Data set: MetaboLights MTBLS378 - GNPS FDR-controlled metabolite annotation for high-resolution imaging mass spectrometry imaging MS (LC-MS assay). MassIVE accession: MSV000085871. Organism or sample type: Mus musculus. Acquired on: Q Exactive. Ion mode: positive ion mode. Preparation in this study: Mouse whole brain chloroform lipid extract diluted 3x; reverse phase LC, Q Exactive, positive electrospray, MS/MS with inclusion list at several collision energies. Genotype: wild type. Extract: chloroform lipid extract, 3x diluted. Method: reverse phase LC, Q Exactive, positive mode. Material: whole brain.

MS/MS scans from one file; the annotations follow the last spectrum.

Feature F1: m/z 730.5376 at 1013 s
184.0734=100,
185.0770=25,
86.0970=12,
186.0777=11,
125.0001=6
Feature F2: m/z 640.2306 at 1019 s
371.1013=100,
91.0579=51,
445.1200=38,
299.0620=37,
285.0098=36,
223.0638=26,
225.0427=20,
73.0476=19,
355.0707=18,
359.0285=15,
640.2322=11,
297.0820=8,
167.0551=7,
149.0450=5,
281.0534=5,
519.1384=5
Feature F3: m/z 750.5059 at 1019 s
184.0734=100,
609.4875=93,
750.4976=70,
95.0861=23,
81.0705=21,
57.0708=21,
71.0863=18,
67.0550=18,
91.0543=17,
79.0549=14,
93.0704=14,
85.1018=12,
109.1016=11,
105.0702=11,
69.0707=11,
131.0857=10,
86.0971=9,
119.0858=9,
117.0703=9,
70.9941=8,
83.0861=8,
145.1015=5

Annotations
F1 (730.5376): phosphatidylcholine; PC 32:2; C40H76NO8P; [M+H]+.
Annotated peaks: 125.0001: C2H6O4P+; 86.0970: C5H12N+
F2 (640.2306): Unknown.
F3 (750.5059): Not annotated.
